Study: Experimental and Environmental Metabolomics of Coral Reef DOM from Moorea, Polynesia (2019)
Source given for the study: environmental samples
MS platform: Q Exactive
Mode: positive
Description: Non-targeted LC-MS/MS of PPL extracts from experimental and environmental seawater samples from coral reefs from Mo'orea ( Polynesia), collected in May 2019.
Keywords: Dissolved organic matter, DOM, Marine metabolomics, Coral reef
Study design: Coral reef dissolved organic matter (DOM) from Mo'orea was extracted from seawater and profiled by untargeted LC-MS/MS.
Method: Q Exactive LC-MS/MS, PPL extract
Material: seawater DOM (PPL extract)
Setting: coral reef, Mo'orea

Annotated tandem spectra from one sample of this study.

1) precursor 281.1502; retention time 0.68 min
mz:147.0917 int:11.1 C9H11N2+
mz:165.1024 int:4.3 C9H13N2O+
mz:189.1026 int:1.0 C11H13N2O+
mz:203.1183 int:0.7
mz:217.1347 int:1.3 C13H17N2O+
mz:219.1494 int:1.3 C13H19N2O+
mz:221.1301 int:1.0
mz:231.1132 int:0.9
mz:235.1083 int:0.9 C12H15N2O3+
mz:235.1447 int:1.8 C13H19N2O2+
mz:237.1233 int:0.8
mz:245.1288 int:16.8 C14H17N2O2+
mz:249.1236 int:1.5 C13H17N2O3+
mz:263.1063 int:2.5
mz:263.1391 int:22.3 C14H19N2O3+
mz:263.1767 int:0.8
mz:264.1210 int:1.1
mz:281.1505 int:100.0 C14H21N2O4+ precursor
Annotation?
Ion formula C14H21N2O4+; adduct and structure open. Confidence 0.99.

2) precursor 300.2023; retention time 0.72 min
mz:87.0442 int:3.9
mz:89.0598 int:100.0 C4H9O2+ from *CCOCCO
mz:103.0391 int:3.3
mz:133.0860 int:62.2 C6H13O3+ from *CCOCCOCCO
mz:177.1123 int:17.2
mz:195.1230 int:4.0
mz:239.1493 int:3.9
mz:283.1754 int:45.6 C12H27O7+
Identity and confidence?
C12H26O7, seen as [M+NH4]+; assigned to Hexaethylene glycol, OCCOCCOCCOCCOCCOCCO. Likely class: Organooxygen compounds. Confidence 0.95.
Structure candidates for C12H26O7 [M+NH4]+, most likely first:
  Hexaethylene glycol, OCCOCCOCCOCCOCCOCCO (95%)
  none of these (5%)

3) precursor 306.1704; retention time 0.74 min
mz:96.0810 int:1.7 C6H10N+
mz:99.0441 int:0.6 C5H7O2+
mz:112.0757 int:0.7 C6H10NO+
mz:119.0856 int:0.7 C9H11+
mz:122.0601 int:0.7 C7H8NO+
mz:146.0966 int:0.6 C10H12N+
mz:160.1112 int:0.9
mz:162.1279 int:0.6 C11H16N+
mz:179.0706 int:0.8 C10H11O3+
mz:197.0806 int:0.6 C10H13O4+
mz:207.0658 int:1.0 C11H11O4+
mz:207.1023 int:0.6 C12H15O3+
mz:225.0763 int:1.3
mz:228.1382 int:1.3 C15H18NO+
mz:235.0607 int:0.7
mz:242.1191 int:0.6
mz:243.0867 int:0.8
mz:246.1120 int:0.9 C14H16NO3+
mz:246.1493 int:1.3 C15H20NO2+
mz:253.0712 int:1.6
mz:253.1068 int:1.0
mz:256.1340 int:1.4 C16H18NO2+
mz:260.1259 int:1.2
mz:260.1668 int:1.1
mz:262.1457 int:0.7
mz:262.1811 int:1.2 C16H24NO2+
mz:270.1496 int:0.8 C17H20NO2+
mz:271.0815 int:2.0
mz:271.1163 int:0.8
mz:274.1030 int:1.2
mz:274.1464 int:2.2
mz:288.1254 int:3.0
mz:288.1607 int:3.8 C17H22NO3+
mz:288.1964 int:2.2
mz:289.1203 int:0.9
mz:306.1705 int:100.0 C17H24NO4+ precursor
Which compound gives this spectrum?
Ion formula C17H24NO4+; adduct and structure open. Confidence 0.97.

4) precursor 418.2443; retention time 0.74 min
mz:83.0493 int:5.7 C5H7O+
mz:101.0598 int:20.8 C5H9O2+
mz:111.0442 int:47.4 C6H7O2+
mz:129.0547 int:53.2 C6H9O3+
mz:147.0653 int:28.3 C6H11O4+
mz:183.1018 int:25.4 C10H15O3+
mz:201.1123 int:100.0 C10H17O4+
mz:255.1593 int:5.1 C14H23O4+
mz:311.1496 int:3.1
mz:319.0847 int:3.5
mz:319.1218 int:3.9
mz:329.1603 int:9.6 C16H25O7+
mz:337.0957 int:5.5
mz:347.1171 int:3.7
mz:365.0906 int:4.9
mz:365.1284 int:5.4
mz:383.1016 int:5.0
mz:383.1394 int:3.7
mz:401.2173 int:24.3 C20H33O8+
Annotation?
Ion formula C20H36NO8+; adduct and structure open. Confidence 1.00.

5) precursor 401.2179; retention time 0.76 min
mz:83.0494 int:11.2 C5H7O+
mz:101.0599 int:40.0 C5H9O2+
mz:111.0442 int:75.8 C6H7O2+
mz:129.0548 int:75.2 C6H9O3+
mz:147.0654 int:40.2 C6H11O4+
mz:183.1018 int:34.8 C10H15O3+
mz:201.1123 int:100.0 C10H17O4+
mz:255.1594 int:6.5 C14H23O4+
mz:320.1163 int:4.5
mz:338.1273 int:4.7
mz:348.0759 int:3.4
mz:348.1142 int:4.4
mz:366.0859 int:4.8
mz:366.1245 int:9.0
mz:384.1343 int:5.6
mz:401.2182 int:14.1 C20H33O8+ precursor
What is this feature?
Ion formula C20H33O8+; adduct and structure open. Likely class: Carboxylic acids and derivatives. Confidence 1.00.

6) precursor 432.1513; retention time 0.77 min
mz:97.0286 int:29.5 C5H5O2+
mz:111.0442 int:19.4 C6H7O2+
mz:115.0391 int:25.7 C5H7O3+
mz:189.0915 int:17.7 C12H13O2+
mz:201.0912 int:20.3 C13H13O2+
mz:217.0856 int:22.3 C13H13O3+
mz:231.1022 int:18.0 C14H15O3+
mz:243.1021 int:27.7 C15H15O3+
mz:245.0814 int:18.1
mz:259.0966 int:25.0 C15H15O4+
mz:271.0975 int:20.6 C16H15O4+
mz:273.0766 int:17.5 C15H13O5+
mz:287.0920 int:38.5 C16H15O5+
mz:289.1080 int:24.9 C16H17O5+
mz:291.0865 int:27.4 C15H15O6+
mz:305.1024 int:38.7 C16H17O6+
mz:315.0865 int:37.8 C17H15O6+
mz:315.1234 int:25.4
mz:319.0825 int:18.5 C16H15O7+
mz:323.1127 int:24.2 C16H19O7+
mz:333.0973 int:65.7 C17H17O7+
mz:333.1348 int:32.7
mz:337.0919 int:26.3 C16H17O8+
mz:343.0814 int:17.3 C18H15O7+
mz:343.1184 int:18.0
mz:351.0706 int:24.2 C16H15O9+
mz:351.1083 int:83.1 C17H19O8+
mz:361.0917 int:58.4 C18H17O8+
mz:361.1292 int:35.8
mz:369.0810 int:17.3 C16H17O10+
mz:369.1193 int:26.1 C17H21O9+
mz:379.1015 int:93.3 C18H19O9+
mz:379.1406 int:29.0
mz:397.0759 int:18.4
mz:397.1142 int:100.0 C18H21O10+
mz:415.1256 int:29.0
Annotation?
C18H26NO11+; most likely C18H22O11 as [M+NH4]+. No structure assigned. Confidence 0.95.

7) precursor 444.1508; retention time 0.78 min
mz:97.0285 int:20.4 C5H5O2+
mz:111.0446 int:23.9 C6H7O2+
mz:127.0391 int:18.5 C6H7O3+
mz:201.0910 int:18.1 C13H13O2+
mz:227.1068 int:19.2 C15H15O2+
mz:229.0869 int:14.9 C14H13O3+
mz:255.1032 int:14.5
mz:257.0814 int:17.1
mz:259.0961 int:14.3 C15H15O4+
mz:271.0973 int:26.5 C16H15O4+
mz:273.1125 int:17.6 C16H17O4+
mz:283.0975 int:14.4 C17H15O4+
mz:285.0766 int:15.5 C16H13O5+
mz:285.1135 int:17.6
mz:289.1075 int:14.8 C16H17O5+
mz:299.0924 int:28.4 C17H15O5+
mz:299.1287 int:18.1 C18H19O4+
mz:301.1072 int:26.2 C17H17O5+
mz:317.1028 int:35.4 C17H17O6+
mz:327.0873 int:27.8 C18H15O6+
mz:327.1233 int:20.5
mz:335.1140 int:17.0 C17H19O7+
mz:345.0977 int:64.5 C18H17O7+
mz:345.1342 int:23.6
mz:363.0696 int:17.8
mz:363.1089 int:59.6 C18H19O8+
mz:373.0916 int:36.2 C19H17O8+
mz:373.1312 int:24.9
mz:381.1205 int:35.3
mz:391.0638 int:18.6
mz:391.1016 int:76.2 C19H19O9+
mz:391.1413 int:22.1
mz:409.0741 int:19.3
mz:409.1146 int:100.0 C19H21O10+
mz:427.1264 int:38.9
mz:444.1553 int:17.0 C19H26NO11+ precursor
Annotation?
C19H26NO11+; most likely C19H22O11 as [M+NH4]+. No structure assigned. Confidence 0.97.

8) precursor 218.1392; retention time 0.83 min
mz:83.0493 int:21.5 C5H7O+
mz:84.0448 int:12.5
mz:84.0525 int:6.6
mz:89.0598 int:6.5 C4H9O2+
mz:90.0633 int:3.8
mz:96.0445 int:8.1
mz:97.0285 int:6.8 C5H5O2+
mz:98.0603 int:7.7
mz:99.0444 int:3.4
mz:101.0599 int:72.9 C5H9O2+
mz:102.0635 int:4.2
mz:111.0442 int:100.0 C6H7O2+
mz:112.0475 int:32.7
mz:125.0600 int:3.7
mz:126.0551 int:26.6
mz:129.0547 int:89.8 C6H9O3+
mz:130.0582 int:12.9
mz:138.0551 int:44.6
mz:140.0707 int:8.9
mz:141.0549 int:4.1 C7H9O3+
mz:144.0656 int:8.0
mz:147.0654 int:62.6 C6H11O4+
mz:155.0704 int:19.8 C8H11O3+
mz:156.0740 int:66.7
mz:158.0813 int:6.4
mz:159.0920 int:4.6
mz:165.0915 int:3.7
mz:168.0659 int:12.4
mz:173.0811 int:17.1 C8H13O4+
mz:174.0843 int:58.4
mz:182.0813 int:3.6
mz:183.1024 int:11.6 C10H15O3+
mz:186.0761 int:6.1
mz:200.1007 int:5.7
mz:200.1652 int:5.0
mz:201.1123 int:44.0 C10H17O4+
Best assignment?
Ion formula C10H20NO4+; adduct and structure open. Confidence 1.00.
